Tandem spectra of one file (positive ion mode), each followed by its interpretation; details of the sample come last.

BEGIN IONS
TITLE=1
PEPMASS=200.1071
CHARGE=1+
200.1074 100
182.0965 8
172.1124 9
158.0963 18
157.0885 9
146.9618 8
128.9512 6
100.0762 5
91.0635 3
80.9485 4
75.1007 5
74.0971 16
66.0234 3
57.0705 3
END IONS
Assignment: Composition C13H14NO+; not identified further. Eluted at 240 s.
Peak assignments: 57.0705 C4H9+ | 100.0762 C5H10NO+ | 157.0885 C11H11N+• | 158.0963 C11H12N+ loss of C2H2O | 172.1124 C12H14N+ loss of CO | 182.0965 C13H12N+ loss of H2O | 200.1074 C13H14NO+ precursor

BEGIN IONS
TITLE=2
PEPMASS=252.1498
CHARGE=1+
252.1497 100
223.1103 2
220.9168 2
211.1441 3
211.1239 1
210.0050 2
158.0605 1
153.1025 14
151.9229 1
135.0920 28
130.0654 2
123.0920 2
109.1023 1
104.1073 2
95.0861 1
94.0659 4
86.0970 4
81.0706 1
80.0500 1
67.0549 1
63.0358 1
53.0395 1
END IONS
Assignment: Composition C16H18N3+; not identified further. Likely class: Indoles and derivatives. Eluted at 237 s.
Peak assignments: 53.0395 C4H5+ | 67.0549 C5H7+ | 86.0970 C5H12N+ | 94.0659 C6H8N+ | 123.0920 C7H11N2+ | 130.0654 C9H8N+ | 135.0920 C8H11N2+ | 252.1497 C16H18N3+ precursor

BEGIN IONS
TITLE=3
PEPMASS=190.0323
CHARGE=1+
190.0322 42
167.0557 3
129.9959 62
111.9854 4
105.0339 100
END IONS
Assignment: Composition C10H8NOS+; not identified further. Eluted at 239 s.
Peak assignments: 105.0339 C7H5O+ loss of C3H3NS | 190.0322 C10H8NOS+ precursor

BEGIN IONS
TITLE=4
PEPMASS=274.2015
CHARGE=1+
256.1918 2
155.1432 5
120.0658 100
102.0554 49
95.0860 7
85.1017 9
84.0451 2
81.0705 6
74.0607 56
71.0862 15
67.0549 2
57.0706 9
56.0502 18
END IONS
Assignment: C14H28NO4+; most likely C14H27NO4 as [M+H]+. No structure assigned. Eluted at 237 s.
Peak assignments: 56.0502 C3H6N+ | 57.0706 C4H9+ | 71.0862 C5H11+ | 74.0607 C3H8NO+ | 81.0705 C6H9+ | 85.1017 C6H13+ | 95.0860 C7H11+ | 102.0554 C4H8NO2+ | 120.0658 C4H10NO3+ | 155.1432 C10H19O+
Candidates for C14H27NO4 [M+H]+, with the chance of each: 11% Thr-C10:0, CCCCCCCCCC(=O)NC(C(=O)O)C(C)O (in silico) | 89% not listed

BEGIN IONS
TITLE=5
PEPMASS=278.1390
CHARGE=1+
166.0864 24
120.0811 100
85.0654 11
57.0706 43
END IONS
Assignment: C15H20NO4+; most likely C15H19NO4 as [M+H]+. No structure assigned. Likely class: Carboxylic acids and derivatives. Eluted at 237 s.
Peak assignments: 57.0706 C4H9+ | 85.0654 C5H9O+ | 120.0811 C8H10N+ | 166.0864 C9H12NO2+
Candidates for C15H19NO4 [M+H]+, with the chance of each: 15% CC(C)CC(=O)C(=O)NC(Cc1ccccc1)C(=O)O (in silico) | 3% CCC(C)C(=O)C(=O)NC(Cc1ccccc1)C(=O)O (in silico) | 82% not listed

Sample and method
Organism: Bacillus subtilis
Study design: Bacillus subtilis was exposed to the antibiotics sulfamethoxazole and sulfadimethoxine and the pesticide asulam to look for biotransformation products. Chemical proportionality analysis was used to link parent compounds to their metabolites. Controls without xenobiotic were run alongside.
Treatment: sulfamethoxazole
Study: ChemProp2-Xenobiotic Metabolism
Accession: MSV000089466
